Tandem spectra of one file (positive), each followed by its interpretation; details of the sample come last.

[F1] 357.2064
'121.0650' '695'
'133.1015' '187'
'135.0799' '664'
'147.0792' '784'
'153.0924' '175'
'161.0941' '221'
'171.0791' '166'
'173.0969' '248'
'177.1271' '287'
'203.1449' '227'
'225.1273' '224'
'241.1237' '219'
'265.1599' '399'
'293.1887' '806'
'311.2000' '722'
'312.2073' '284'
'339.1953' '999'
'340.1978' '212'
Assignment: Likely formula C22H28O4 ([M+H]+, ion C22H29O4+). Class: Steroids and steroid derivatives. RT = 3.1 min.
Chance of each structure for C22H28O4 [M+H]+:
  CC(C(=O)O)C1CCC2C3CCC4=CC(=O)C=CC4(C)C3C(=O)CC12C (0.08)
  CC1CC2C3CCC4=CC(=O)C=CC4(C)C3CCC2(C)C1C(=O)C(=O)O (0.05)
  CC(C(=O)O)C1CCC2C3CCC4=CC(=O)C=CC4(C)C3CC(=O)C12C (in silico) (0.05)
  CC1CC2C3CCC4=CC(=O)C=CC4(C)C34OC4CC2(C)C1C(=O)CO (0.04)
  other (0.78)
Peak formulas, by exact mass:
  m/z 121.0650 C8H9O+
  m/z 133.1015 C10H13+
  m/z 135.0799 C9H11O+
  m/z 147.0792 C10H11O+
  m/z 171.0791 C12H11O+
  m/z 177.1271 C12H17O+
  m/z 225.1273 C16H17O+
  m/z 293.1887 C21H25O+ (CH2O2 + H2O lost)
  m/z 311.2000 C21H27O2+ (CH2O2 lost)
  m/z 312.2073 C21H28O2+•
  m/z 339.1953 C22H27O3+ (H2O lost)

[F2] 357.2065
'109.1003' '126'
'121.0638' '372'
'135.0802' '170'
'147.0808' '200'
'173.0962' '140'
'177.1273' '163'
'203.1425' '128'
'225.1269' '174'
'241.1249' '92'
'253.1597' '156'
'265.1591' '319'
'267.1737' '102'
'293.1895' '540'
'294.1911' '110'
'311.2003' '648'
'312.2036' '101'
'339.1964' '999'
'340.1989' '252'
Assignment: The ion is C22H29O4+. Class: Steroids and steroid derivatives. RT = 3.2 min.
Peak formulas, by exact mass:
  m/z 109.1003 C8H13+
  m/z 121.0638 C8H9O+
  m/z 135.0802 C9H11O+
  m/z 147.0808 C10H11O+
  m/z 173.0962 C12H13O+
  m/z 177.1273 C12H17O+
  m/z 203.1425 C14H19O+
  m/z 225.1269 C16H17O+
  m/z 265.1591 C19H21O+ (C3H8O3 lost)
  m/z 267.1737 C19H23O+ (C3H6O3 lost)
  m/z 293.1895 C21H25O+ (CH2O2 + H2O lost)
  m/z 311.2003 C21H27O2+ (CH2O2 lost)
  m/z 339.1964 C22H27O3+ (H2O lost)

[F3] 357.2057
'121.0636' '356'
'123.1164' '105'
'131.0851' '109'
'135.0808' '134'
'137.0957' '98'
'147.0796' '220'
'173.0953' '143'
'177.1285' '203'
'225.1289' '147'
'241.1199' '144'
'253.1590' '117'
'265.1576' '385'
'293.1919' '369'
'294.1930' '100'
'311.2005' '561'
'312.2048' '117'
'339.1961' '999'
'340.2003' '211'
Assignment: The ion is C22H29O4+. Class: Steroids and steroid derivatives. RT = 3.2 min.
Peak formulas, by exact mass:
  m/z 121.0636 C8H9O+
  m/z 123.1164 C9H15+
  m/z 131.0851 C10H11+
  m/z 135.0808 C9H11O+
  m/z 137.0957 C9H13O+
  m/z 147.0796 C10H11O+
  m/z 173.0953 C12H13O+
  m/z 241.1199 C16H17O2+
  m/z 253.1590 C18H21O+
  m/z 265.1576 C19H21O+ (C3H8O3 lost)
  m/z 311.2005 C21H27O2+ (CH2O2 lost)
  m/z 339.1961 C22H27O3+ (H2O lost)

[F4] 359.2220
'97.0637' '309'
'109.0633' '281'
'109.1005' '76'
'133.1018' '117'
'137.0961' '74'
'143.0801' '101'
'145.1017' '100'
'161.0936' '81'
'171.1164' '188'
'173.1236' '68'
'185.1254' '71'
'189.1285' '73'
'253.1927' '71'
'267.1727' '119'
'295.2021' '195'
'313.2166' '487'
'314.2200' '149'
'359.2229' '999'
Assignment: Likely formula C22H30O4 ([M+H]+, ion C22H31O4+). Class: Steroids and steroid derivatives. RT = 3.2 min.
Chance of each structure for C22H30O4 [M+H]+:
  CC(=O)C1(OC=O)CCC2C3CCC4=CC(=O)CCC4(C)C3CCC21C (0.04)
  CC1CC2C3CCC4=CC(=O)CCC4(C)C3CCC2(C)C1C(=O)C(=O)O (0.04)
  3-hydroxy-9-oxo-9,10-seco-23,24-bisnor-1,3,5-cholatrienoate, Cc1ccc(O)cc1CCC1C(=O)CCC2(C)C(C(C)C(=O)O)CCC12 (0.03)
  CC(C(=O)O)C1CCC2C3CCC4=CC(=O)CCC4(C)C3CC(=O)C12C (in silico) (0.03)
  other (0.86)
Peak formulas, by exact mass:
  m/z 97.0637 C6H9O+
  m/z 109.1005 C8H13+
  m/z 137.0961 C9H13O+
  m/z 145.1017 C11H13+
  m/z 171.1164 C13H15+
  m/z 253.1927 C19H25+
  m/z 267.1727 C19H23O+ (C3H8O3 lost)
  m/z 313.2166 C21H29O2+ (CH2O2 lost)
  m/z 359.2229 C22H31O4+ precursor

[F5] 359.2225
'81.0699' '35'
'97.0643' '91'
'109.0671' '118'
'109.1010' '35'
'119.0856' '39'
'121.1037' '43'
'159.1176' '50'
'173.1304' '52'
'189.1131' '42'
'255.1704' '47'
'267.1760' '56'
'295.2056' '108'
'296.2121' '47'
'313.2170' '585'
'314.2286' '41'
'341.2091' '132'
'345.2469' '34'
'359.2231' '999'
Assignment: Likely formula C22H30O4 ([M+H]+, ion C22H31O4+). RT = 3.3 min.
Chance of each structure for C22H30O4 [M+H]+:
  CC1CC2C3CCC4=CC(=O)CCC4(C)C3CCC2(C)C1C(=O)C(=O)O (0.17)
  CC(C(=O)O)C1CCC2C3CCC4=CC(=O)CCC4(C)C3CC(=O)C12C (in silico) (0.05)
  CC(=O)C1(C(=O)O)CCC2C3CCC4=CC(=O)CCC4(C)C3CCC21C (0.05)
  other (0.73)
Peak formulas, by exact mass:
  m/z 81.0699 C6H9+
  m/z 97.0643 C6H9O+
  m/z 109.1010 C8H13+
  m/z 119.0856 C9H11+
  m/z 295.2056 C21H27O+ (CH2O2 + H2O lost)
  m/z 313.2170 C21H29O2+ (CH2O2 lost)
  m/z 341.2091 C22H29O3+ (H2O lost)
  m/z 359.2231 C22H31O4+ precursor

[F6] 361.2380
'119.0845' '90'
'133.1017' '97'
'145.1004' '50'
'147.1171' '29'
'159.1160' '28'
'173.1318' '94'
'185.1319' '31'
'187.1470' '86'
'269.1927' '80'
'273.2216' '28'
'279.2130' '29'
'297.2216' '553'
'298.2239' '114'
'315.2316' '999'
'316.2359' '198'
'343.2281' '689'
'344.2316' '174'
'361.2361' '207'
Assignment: Likely formula C22H32O4 ([M+H]+, ion C22H33O4+). RT = 3.4 min.
Chance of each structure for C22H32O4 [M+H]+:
  CC(C(=O)O)C1CCC2C3CCC4CC5CCC4(C)C3(O5)C(=O)CC12C (0.10)
  CC(=O)C1(O)CCC2C3CC=C4CC(OC=O)CCC4(C)C3CCC21C (0.03)
  CC(=O)C1(C(=O)O)CCC2C3CC=C4CC(O)CCC4(C)C3CCC21C (0.03)
  other (0.84)
Peak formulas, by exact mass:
  m/z 119.0845 C9H11+
  m/z 133.1017 C10H13+
  m/z 145.1004 C11H13+
  m/z 173.1318 C13H17+
  m/z 187.1470 C14H19+
  m/z 297.2216 C21H29O+ (CH2O2 + H2O lost)
  m/z 315.2316 C21H31O2+ (CH2O2 lost)
  m/z 361.2361 C22H33O4+ precursor

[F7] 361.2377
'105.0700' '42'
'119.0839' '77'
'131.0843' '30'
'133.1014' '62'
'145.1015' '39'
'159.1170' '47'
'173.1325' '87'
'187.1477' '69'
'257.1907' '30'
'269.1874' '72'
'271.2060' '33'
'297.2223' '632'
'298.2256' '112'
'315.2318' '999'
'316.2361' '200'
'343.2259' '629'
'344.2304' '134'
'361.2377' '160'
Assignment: Likely formula C22H32O4 ([M+H]+, ion C22H33O4+). RT = 3.5 min.
Chance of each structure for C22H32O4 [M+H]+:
  CC(C(=O)O)C1CCC2C3CCC4CC5CCC4(C)C3(O5)C(=O)CC12C (0.10)
  CC(=O)C1(O)CCC2C3CC=C4CC(OC=O)CCC4(C)C3CCC21C (0.03)
  CC(=O)C1(C(=O)O)CCC2C3CC=C4CC(O)CCC4(C)C3CCC21C (0.03)
  other (0.84)
Peak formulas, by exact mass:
  m/z 105.0700 C8H9+
  m/z 133.1014 C10H13+
  m/z 159.1170 C12H15+
  m/z 173.1325 C13H17+
  m/z 187.1477 C14H19+
  m/z 269.1874 C19H25O+ (C3H8O3 lost)
  m/z 315.2318 C21H31O2+ (CH2O2 lost)
  m/z 343.2259 C22H31O3+ (H2O lost)
  m/z 361.2377 C22H33O4+ precursor

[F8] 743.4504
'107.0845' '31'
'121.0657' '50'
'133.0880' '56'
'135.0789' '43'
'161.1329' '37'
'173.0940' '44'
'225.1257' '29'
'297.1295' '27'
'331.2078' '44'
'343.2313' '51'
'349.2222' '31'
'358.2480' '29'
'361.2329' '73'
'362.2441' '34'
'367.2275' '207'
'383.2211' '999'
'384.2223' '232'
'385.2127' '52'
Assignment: Unknown. RT = 3.5 min

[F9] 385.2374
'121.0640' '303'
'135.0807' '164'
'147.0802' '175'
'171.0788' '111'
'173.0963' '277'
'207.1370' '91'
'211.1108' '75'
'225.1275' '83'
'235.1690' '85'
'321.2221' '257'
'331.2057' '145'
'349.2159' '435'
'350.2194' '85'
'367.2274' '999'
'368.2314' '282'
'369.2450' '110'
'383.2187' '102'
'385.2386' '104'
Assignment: Likely formula C24H32O4 ([M+H]+, ion C24H33O4+). RT = 3.5 min.
Chance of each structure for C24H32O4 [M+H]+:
  CC(CCC(=O)O)C1CCC2C3CCC4=CC(=O)C=CC4(C)C3CC(=O)C12C (0.29)
  CC12C=CC(=O)C=C1CCC1C2CCC2(C)C1C1CCC1C2(O)CCC(=O)O (0.07)
  other (0.64)
Peak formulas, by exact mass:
  m/z 121.0640 C8H9O+
  m/z 135.0807 C9H11O+
  m/z 147.0802 C10H11O+
  m/z 171.0788 C12H11O+
  m/z 173.0963 C12H13O+
  m/z 207.1370 C13H19O2+
  m/z 211.1108 C15H15O+
  m/z 225.1275 C16H17O+
  m/z 235.1690 C15H23O2+
  m/z 321.2221 C23H29O+ (CH2O2 + H2O lost)
  m/z 331.2057 C24H27O+ (3 H2O lost)
  m/z 349.2159 C24H29O2+ (2 H2O lost)
  m/z 367.2274 C24H31O3+ (H2O lost)
  m/z 385.2386 C24H33O4+ precursor

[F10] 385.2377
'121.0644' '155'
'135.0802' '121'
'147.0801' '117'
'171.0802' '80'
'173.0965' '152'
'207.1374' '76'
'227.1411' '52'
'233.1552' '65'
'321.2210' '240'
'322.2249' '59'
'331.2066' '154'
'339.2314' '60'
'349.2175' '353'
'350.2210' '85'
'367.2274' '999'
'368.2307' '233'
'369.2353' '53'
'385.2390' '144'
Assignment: Likely formula C24H32O4 ([M+H]+, ion C24H33O4+). RT = 3.5 min.
Chance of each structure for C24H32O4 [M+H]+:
  CC(CCC(=O)O)C1CCC2C3CCC4=CC(=O)C=CC4(C)C3CC(=O)C12C (0.29)
  CC12C=CC(=O)C=C1CCC1C2CCC2(C)C1C1CCC1C2(O)CCC(=O)O (0.07)
  other (0.64)
Peak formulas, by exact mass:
  m/z 121.0644 C8H9O+
  m/z 135.0802 C9H11O+
  m/z 147.0801 C10H11O+
  m/z 171.0802 C12H11O+
  m/z 173.0965 C12H13O+
  m/z 207.1374 C13H19O2+
  m/z 227.1411 C16H19O+
  m/z 321.2210 C23H29O+ (CH2O2 + H2O lost)
  m/z 331.2066 C24H27O+ (3 H2O lost)
  m/z 339.2314 C23H31O2+ (CH2O2 lost)
  m/z 367.2274 C24H31O3+ (H2O lost)
  m/z 385.2390 C24H33O4+ precursor

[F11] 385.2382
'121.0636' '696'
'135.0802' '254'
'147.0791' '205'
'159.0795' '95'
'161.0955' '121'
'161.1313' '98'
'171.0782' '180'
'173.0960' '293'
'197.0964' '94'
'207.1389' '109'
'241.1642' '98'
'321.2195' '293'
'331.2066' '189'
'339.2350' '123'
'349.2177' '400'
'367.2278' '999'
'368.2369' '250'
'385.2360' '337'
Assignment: Likely formula C24H32O4 ([M+H]+, ion C24H33O4+). RT = 3.5 min.
Chance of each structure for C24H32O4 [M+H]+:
  CC(CCC(=O)O)C1CCC2C3CCC4=CC(=O)C=CC4(C)C3CC(=O)C12C (0.29)
  CC12C=CC(=O)C=C1CCC1C2CCC2(C)C1C1CCC1C2(O)CCC(=O)O (0.07)
  other (0.64)
Peak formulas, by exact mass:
  m/z 121.0636 C8H9O+
  m/z 135.0802 C9H11O+
  m/z 147.0791 C10H11O+
  m/z 159.0795 C11H11O+
  m/z 161.0955 C11H13O+
  m/z 161.1313 C12H17+
  m/z 173.0960 C12H13O+
  m/z 197.0964 C14H13O+
  m/z 321.2195 C23H29O+ (CH2O2 + H2O lost)
  m/z 331.2066 C24H27O+ (3 H2O lost)
  m/z 367.2278 C24H31O3+ (H2O lost)
  m/z 385.2360 C24H33O4+ precursor

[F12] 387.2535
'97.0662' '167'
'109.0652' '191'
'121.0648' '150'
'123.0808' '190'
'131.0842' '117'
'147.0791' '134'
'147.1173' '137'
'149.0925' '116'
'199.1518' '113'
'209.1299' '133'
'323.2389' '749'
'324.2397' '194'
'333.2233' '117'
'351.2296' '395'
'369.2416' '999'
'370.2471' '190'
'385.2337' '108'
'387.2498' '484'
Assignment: Likely formula C24H34O4 ([M+H]+, ion C24H35O4+). Class: Steroids and steroid derivatives. RT = 3.6 min.
Chance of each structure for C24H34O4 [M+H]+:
  3,12-Dioxochol-4-en-24-oic Acid, CC(CCC(=O)O)C1CCC2C3CCC4=CC(=O)CCC4(C)C3CC(=O)C12C (0.40)
  CC12CCC(=O)C=C1CCC1C2CCC2(C)C1C1CCC1C2(O)CCC(=O)O (0.03)
  other (0.57)
Peak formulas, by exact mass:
  m/z 109.0652 C7H9O+
  m/z 121.0648 C8H9O+
  m/z 123.0808 C8H11O+
  m/z 131.0842 C10H11+
  m/z 147.0791 C10H11O+
  m/z 147.1173 C11H15+
  m/z 351.2296 C24H31O2+ (2 H2O lost)
  m/z 369.2416 C24H33O3+ (H2O lost)
  m/z 387.2498 C24H35O4+ precursor

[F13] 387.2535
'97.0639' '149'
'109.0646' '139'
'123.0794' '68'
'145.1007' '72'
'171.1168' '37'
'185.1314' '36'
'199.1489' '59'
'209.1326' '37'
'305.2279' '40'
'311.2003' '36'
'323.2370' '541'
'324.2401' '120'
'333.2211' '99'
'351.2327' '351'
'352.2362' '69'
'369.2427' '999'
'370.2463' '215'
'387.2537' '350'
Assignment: The ion is C24H35O4+. Class: Steroids and steroid derivatives. RT = 3.6 min.
Peak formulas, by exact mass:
  m/z 97.0639 C6H9O+
  m/z 109.0646 C7H9O+
  m/z 123.0794 C8H11O+
  m/z 145.1007 C11H13+
  m/z 323.2370 C23H31O+ (CH2O2 + H2O lost)
  m/z 333.2211 C24H29O+ (3 H2O lost)
  m/z 351.2327 C24H31O2+ (2 H2O lost)
  m/z 369.2427 C24H33O3+ (H2O lost)
  m/z 387.2537 C24H35O4+ precursor

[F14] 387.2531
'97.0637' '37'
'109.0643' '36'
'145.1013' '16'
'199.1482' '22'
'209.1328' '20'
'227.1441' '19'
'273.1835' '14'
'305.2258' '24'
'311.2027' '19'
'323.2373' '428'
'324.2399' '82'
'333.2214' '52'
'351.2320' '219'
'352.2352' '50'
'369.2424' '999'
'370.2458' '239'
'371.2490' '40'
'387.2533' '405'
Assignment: The ion is C24H35O4+. Class: Steroids and steroid derivatives. RT = 3.6 min.
Peak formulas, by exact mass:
  m/z 323.2373 C23H31O+ (CH2O2 + H2O lost)
  m/z 333.2214 C24H29O+ (3 H2O lost)
  m/z 351.2320 C24H31O2+ (2 H2O lost)
  m/z 369.2424 C24H33O3+ (H2O lost)
  m/z 387.2533 C24H35O4+ precursor

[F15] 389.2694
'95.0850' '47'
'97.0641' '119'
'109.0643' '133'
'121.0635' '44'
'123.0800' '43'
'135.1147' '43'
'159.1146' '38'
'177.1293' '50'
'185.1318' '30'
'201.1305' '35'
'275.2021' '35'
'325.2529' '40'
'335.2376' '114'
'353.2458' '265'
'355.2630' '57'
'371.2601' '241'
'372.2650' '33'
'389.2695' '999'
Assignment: Likely formula C24H36O4 ([M+H]+, ion C24H37O4+). Class: Steroids and steroid derivatives. RT = 3.8 min.
Chance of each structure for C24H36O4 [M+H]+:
  12beta-Hydroxy-3-oxochol-4-en-24-oic Acid, CC(CCC(=O)O)C1CCC2C3CCC4=CC(=O)CCC4(C)C3CC(O)C12C (0.33)
  6beta-Hydroxy-3-oxochol-4-en-24-oic Acid, CC(CCC(=O)O)C1CCC2C3CC(O)C4=CC(=O)CCC4(C)C3CCC12C (0.05)
  other (0.62)
Peak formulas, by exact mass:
  m/z 95.0850 C7H11+
  m/z 97.0641 C6H9O+
  m/z 109.0643 C7H9O+
  m/z 121.0635 C8H9O+
  m/z 123.0800 C8H11O+
  m/z 185.1318 C14H17+
  m/z 325.2529 C23H33O+ (CH2O2 + H2O lost)
  m/z 335.2376 C24H31O+ (3 H2O lost)
  m/z 353.2458 C24H33O2+ (2 H2O lost)
  m/z 389.2695 C24H37O4+ precursor

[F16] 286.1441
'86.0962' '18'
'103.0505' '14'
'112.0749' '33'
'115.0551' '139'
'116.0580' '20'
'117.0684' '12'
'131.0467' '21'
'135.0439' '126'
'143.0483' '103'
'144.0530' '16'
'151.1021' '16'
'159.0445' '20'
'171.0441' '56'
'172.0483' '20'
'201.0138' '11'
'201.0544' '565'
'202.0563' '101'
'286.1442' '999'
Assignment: The ion is C17H20NO3+. Class: Benzodioxoles. RT = 3.8 min.
Peak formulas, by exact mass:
  m/z 112.0749 C6H10NO+
  m/z 135.0439 C8H7O2+
  m/z 143.0483 C10H7O+
  m/z 171.0441 C11H7O2+
  m/z 201.0544 C12H9O3+ (C5H11N lost)
  m/z 286.1442 C17H20NO3+ precursor

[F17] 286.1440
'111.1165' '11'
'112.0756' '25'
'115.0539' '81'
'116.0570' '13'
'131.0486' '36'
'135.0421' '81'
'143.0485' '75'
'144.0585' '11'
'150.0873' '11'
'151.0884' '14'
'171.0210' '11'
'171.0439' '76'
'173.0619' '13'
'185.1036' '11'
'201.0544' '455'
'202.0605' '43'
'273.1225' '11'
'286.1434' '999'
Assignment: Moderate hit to Piperine, c1c(C=CC=CC(=O)N2CCCCC2)ccc2c1OCO2; C17H19NO3 as [M+H]+. The formula is firmer than the structure. (Alkaloids and derivatives). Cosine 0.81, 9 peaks. RT = 3.8 min.
Peak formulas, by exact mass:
  m/z 112.0756 C6H10NO+
  m/z 115.0539 C9H7+
  m/z 143.0485 C10H7O+
  m/z 171.0439 C11H7O2+
  m/z 201.0544 C12H9O3+ (C5H11N lost)
  m/z 286.1434 C17H20NO3+ precursor

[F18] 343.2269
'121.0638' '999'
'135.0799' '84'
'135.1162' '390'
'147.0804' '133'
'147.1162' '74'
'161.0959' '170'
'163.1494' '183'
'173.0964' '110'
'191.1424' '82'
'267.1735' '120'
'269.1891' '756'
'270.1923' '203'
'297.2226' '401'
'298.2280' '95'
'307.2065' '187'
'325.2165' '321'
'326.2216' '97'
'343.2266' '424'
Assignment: Likely formula C22H30O3 ([M+H]+, ion C22H31O3+). Class: Steroids and steroid derivatives. RT = 3.8 min.
Chance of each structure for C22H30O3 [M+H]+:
  3-oxo-23,24-bisnorchola-1,4-dien-22-oate, CC(C(=O)O)C1CCC2C3CCC4=CC(=O)C=CC4(C)C3CCC12C (0.34)
  other (0.66)
Peak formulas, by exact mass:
  m/z 121.0638 C8H9O+
  m/z 135.0799 C9H11O+
  m/z 135.1162 C10H15+
  m/z 147.0804 C10H11O+
  m/z 147.1162 C11H15+
  m/z 161.0959 C11H13O+
  m/z 173.0964 C12H13O+
  m/z 191.1424 C13H19O+
  m/z 267.1735 C19H23O+ (C3H8O2 lost)
  m/z 269.1891 C19H25O+ (C3H6O2 lost)
  m/z 307.2065 C22H27O+ (2 H2O lost)
  m/z 325.2165 C22H29O2+ (H2O lost)
  m/z 343.2266 C22H31O3+ precursor

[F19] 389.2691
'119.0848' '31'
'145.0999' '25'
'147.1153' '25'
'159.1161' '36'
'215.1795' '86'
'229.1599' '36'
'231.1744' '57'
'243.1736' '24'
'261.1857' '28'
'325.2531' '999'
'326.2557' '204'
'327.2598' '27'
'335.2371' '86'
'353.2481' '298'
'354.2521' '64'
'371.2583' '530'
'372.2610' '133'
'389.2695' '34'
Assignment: The ion is C24H37O4+. Class: Steroids and steroid derivatives. RT = 3.9 min.
Peak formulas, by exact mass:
  m/z 215.1795 C16H23+
  m/z 231.1744 C16H23O+
  m/z 325.2531 C23H33O+ (CH2O2 + H2O lost)
  m/z 335.2371 C24H31O+ (3 H2O lost)
  m/z 353.2481 C24H33O2+ (2 H2O lost)
  m/z 371.2583 C24H35O3+ (H2O lost)
  m/z 389.2695 C24H37O4+ precursor

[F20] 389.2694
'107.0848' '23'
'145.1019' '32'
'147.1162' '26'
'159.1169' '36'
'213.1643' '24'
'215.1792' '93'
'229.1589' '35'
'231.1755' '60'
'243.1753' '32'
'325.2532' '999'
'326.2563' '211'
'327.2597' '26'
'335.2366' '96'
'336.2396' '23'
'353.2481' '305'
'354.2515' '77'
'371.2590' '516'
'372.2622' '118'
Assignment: The ion is C24H37O4+. Class: Steroids and steroid derivatives. RT = 3.9 min.
Peak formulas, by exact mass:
  m/z 215.1792 C16H23+
  m/z 325.2532 C23H33O+ (CH2O2 + H2O lost)
  m/z 335.2366 C24H31O+ (3 H2O lost)
  m/z 353.2481 C24H33O2+ (2 H2O lost)
  m/z 371.2590 C24H35O3+ (H2O lost)

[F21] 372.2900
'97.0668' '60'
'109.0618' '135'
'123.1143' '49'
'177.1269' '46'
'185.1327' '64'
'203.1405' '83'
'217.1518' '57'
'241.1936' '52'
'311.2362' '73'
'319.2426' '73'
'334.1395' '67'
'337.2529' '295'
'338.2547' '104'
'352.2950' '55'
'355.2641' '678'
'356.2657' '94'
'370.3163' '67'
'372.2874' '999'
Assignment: The ion is C24H38NO2+. RT = 4.3 min.
Peak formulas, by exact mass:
  m/z 177.1269 C12H17O+
  m/z 185.1327 C14H17+
  m/z 241.1936 C18H25+
  m/z 311.2362 C22H31O+ (C2H7NO lost)
  m/z 319.2426 C24H31+ (2 H2O + NH3 lost)
  m/z 337.2529 C24H33O+ (H2O + NH3 lost)
  m/z 355.2641 C24H35O2+ (NH3 lost)
  m/z 372.2874 C24H38NO2+ precursor

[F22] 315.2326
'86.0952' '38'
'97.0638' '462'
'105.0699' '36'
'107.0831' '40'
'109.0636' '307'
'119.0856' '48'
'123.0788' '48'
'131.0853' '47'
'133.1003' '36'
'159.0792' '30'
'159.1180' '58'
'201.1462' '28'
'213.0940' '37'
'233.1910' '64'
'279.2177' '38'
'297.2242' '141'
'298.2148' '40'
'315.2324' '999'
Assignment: The ion is C21H31O2+. Class: Steroids and steroid derivatives. RT = 4.4 min.
Peak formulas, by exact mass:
  m/z 97.0638 C6H9O+
  m/z 105.0699 C8H9+
  m/z 109.0636 C7H9O+
  m/z 119.0856 C9H11+
  m/z 131.0853 C10H11+
  m/z 133.1003 C10H13+
  m/z 159.0792 C11H11O+
  m/z 315.2324 C21H31O2+ precursor

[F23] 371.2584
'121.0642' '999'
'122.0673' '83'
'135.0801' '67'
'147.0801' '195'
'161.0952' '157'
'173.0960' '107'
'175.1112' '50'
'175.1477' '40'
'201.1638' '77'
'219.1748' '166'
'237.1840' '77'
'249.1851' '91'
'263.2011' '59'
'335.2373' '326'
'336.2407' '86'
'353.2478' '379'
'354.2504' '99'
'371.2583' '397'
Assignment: The ion is C24H35O3+. Class: Steroids and steroid derivatives. RT = 4.5 min.
Peak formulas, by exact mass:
  m/z 121.0642 C8H9O+
  m/z 135.0801 C9H11O+
  m/z 147.0801 C10H11O+
  m/z 161.0952 C11H13O+
  m/z 173.0960 C12H13O+
  m/z 175.1112 C12H15O+
  m/z 175.1477 C13H19+
  m/z 201.1638 C15H21+
  m/z 219.1748 C15H23O+
  m/z 237.1840 C15H25O2+
  m/z 249.1851 C16H25O2+
  m/z 263.2011 C17H27O2+
  m/z 335.2373 C24H31O+ (2 H2O lost)
  m/z 353.2478 C24H33O2+ (H2O lost)
  m/z 371.2583 C24H35O3+ precursor

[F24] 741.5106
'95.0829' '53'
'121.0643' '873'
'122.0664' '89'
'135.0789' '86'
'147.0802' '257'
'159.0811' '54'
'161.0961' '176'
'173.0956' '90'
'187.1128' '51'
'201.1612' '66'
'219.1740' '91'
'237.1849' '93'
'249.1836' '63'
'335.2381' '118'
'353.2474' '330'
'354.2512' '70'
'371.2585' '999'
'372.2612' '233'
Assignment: The ion is C48H69O6+. Class: Steroids and steroid derivatives. RT = 4.5 min.
Peak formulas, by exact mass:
  m/z 121.0643 C8H9O+
  m/z 135.0789 C9H11O+
  m/z 147.0802 C10H11O+
  m/z 161.0961 C11H13O+
  m/z 173.0956 C12H13O+
  m/z 219.1740 C15H23O+
  m/z 237.1849 C15H25O2+
  m/z 249.1836 C16H25O2+
  m/z 353.2474 C24H33O2+
  m/z 371.2585 C24H35O3+

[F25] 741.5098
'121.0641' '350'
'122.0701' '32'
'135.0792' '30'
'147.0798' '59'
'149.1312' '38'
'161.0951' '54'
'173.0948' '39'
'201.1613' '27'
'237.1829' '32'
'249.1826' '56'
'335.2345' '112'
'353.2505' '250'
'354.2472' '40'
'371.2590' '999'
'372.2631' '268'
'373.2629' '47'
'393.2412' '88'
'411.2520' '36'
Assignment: The ion is C48H69O6+. Class: Steroids and steroid derivatives. RT = 4.6 min.
Peak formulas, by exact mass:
  m/z 121.0641 C8H9O+
  m/z 147.0798 C10H11O+
  m/z 161.0951 C11H13O+
  m/z 249.1826 C16H25O2+
  m/z 335.2345 C24H31O+
  m/z 371.2590 C24H35O3+
  m/z 393.2412 C26H33O3+

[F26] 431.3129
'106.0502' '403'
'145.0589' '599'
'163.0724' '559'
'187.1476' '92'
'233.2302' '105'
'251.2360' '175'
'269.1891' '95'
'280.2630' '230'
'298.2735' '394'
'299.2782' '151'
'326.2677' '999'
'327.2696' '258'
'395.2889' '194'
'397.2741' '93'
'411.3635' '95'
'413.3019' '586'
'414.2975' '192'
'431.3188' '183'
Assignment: Likely formula C22H42N2O6 ([M+H]+, ion C22H43N2O6+). Class: Carboxylic acids and derivatives. RT = 4.8 min.
Chance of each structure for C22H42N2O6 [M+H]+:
  N-3-hydroxy-13-methyl-hexadecanoyl glycyl-serine, CC(C)CCCCCCCCCCCC(O)CC(=O)NCC(=O)NC(CO)C(=O)O (0.46)
  CCCCCCCCCCCCCCC(O)CC(=O)NCC(=O)NC(CO)C(=O)O (in silico) (0.04)
  other (0.50)
Peak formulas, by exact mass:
  m/z 106.0502 C3H8NO3+
  m/z 187.1476 C14H19+
  m/z 251.2360 C17H31O+
  m/z 269.1891 C19H25O+
  m/z 280.2630 C18H34NO+
  m/z 298.2735 C18H36NO2+
  m/z 326.2677 C19H36NO3+
  m/z 395.2889 C22H39N2O4+ (2 H2O lost)
  m/z 413.3019 C22H41N2O5+ (H2O lost)

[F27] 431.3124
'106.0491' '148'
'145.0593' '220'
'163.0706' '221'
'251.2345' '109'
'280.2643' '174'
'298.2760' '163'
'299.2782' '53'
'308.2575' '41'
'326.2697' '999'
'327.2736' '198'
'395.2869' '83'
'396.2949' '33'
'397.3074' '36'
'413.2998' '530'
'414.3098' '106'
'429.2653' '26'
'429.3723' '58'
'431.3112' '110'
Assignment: Likely formula C22H42N2O6 ([M+H]+, ion C22H43N2O6+). Class: Carboxylic acids and derivatives. RT = 4.8 min.
Chance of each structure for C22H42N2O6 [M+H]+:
  N-3-hydroxy-13-methyl-hexadecanoyl glycyl-serine, CC(C)CCCCCCCCCCCC(O)CC(=O)NCC(=O)NC(CO)C(=O)O (0.46)
  CCCCCCCCCCCCCCC(O)CC(=O)NCC(=O)NC(CO)C(=O)O (in silico) (0.04)
  other (0.50)
Peak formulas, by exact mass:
  m/z 106.0491 C3H8NO3+
  m/z 145.0593 C5H9N2O3+
  m/z 163.0706 C5H11N2O4+
  m/z 251.2345 C17H31O+
  m/z 280.2643 C18H34NO+
  m/z 308.2575 C19H34NO2+
  m/z 326.2697 C19H36NO3+
  m/z 395.2869 C22H39N2O4+ (2 H2O lost)
  m/z 413.2998 C22H41N2O5+ (H2O lost)
  m/z 431.3112 C22H43N2O6+ precursor

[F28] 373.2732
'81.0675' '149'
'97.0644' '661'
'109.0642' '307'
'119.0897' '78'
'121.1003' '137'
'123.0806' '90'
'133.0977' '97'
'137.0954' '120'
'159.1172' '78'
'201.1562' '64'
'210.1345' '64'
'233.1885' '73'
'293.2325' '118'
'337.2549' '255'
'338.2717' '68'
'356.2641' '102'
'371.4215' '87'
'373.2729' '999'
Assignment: The ion is C24H37O3+. Class: Steroids and steroid derivatives. RT = 5.0 min.
Chance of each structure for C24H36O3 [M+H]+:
  CC(=O)OCC(C)C1CCC2C3CCC4=CC(=O)CCC4(C)C3CCC12C (0.14)
  CC(C)OCC(=O)C1CCC2C3CCC4=CC(=O)CCC4(C)C3CCC12C (0.07)
  CC12CCC(=O)C=C1CCC1(C)C2(C)CCC2(C)C(C(=O)CO)CCC21C (0.04)
  CC(C1OCCO1)C1CCC2C3CCC4=CC(=O)CCC4(C)C3CCC12C (0.04)
  CCC(OC(C)=O)C1CCC2C3CCC4=CC(=O)CCC4(C)C3CCC12C (0.04)
  other (0.67)
Peak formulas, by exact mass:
  m/z 97.0644 C6H9O+
  m/z 109.0642 C7H9O+
  m/z 121.1003 C9H13+
  m/z 123.0806 C8H11O+
  m/z 137.0954 C9H13O+
  m/z 159.1172 C12H15+
  m/z 233.1885 C16H25O+
  m/z 373.2729 C24H37O3+ precursor

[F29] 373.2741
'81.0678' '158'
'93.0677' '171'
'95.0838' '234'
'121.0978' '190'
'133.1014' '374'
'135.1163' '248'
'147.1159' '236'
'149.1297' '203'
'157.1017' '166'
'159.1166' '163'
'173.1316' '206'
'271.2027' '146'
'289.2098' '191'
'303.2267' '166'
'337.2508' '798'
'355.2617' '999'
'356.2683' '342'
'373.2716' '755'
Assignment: The ion is C24H37O3+. Class: Steroids and steroid derivatives. RT = 5.1 min.
Peak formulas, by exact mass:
  m/z 133.1014 C10H13+
  m/z 135.1163 C10H15+
  m/z 147.1159 C11H15+
  m/z 159.1166 C12H15+
  m/z 173.1316 C13H17+
  m/z 337.2508 C24H33O+ (2 H2O lost)
  m/z 355.2617 C24H35O2+ (H2O lost)
  m/z 356.2683 C24H36O2+•
  m/z 373.2716 C24H37O3+ precursor

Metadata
Organism: Homo sapiens
Instrument: maXis
Clinical group: liver cirrhosis
Method: reverse phase C18, ESI positive, maXis II
Extract: methanol-water (1:1)
Material: feces
Data set: twin study
Accession: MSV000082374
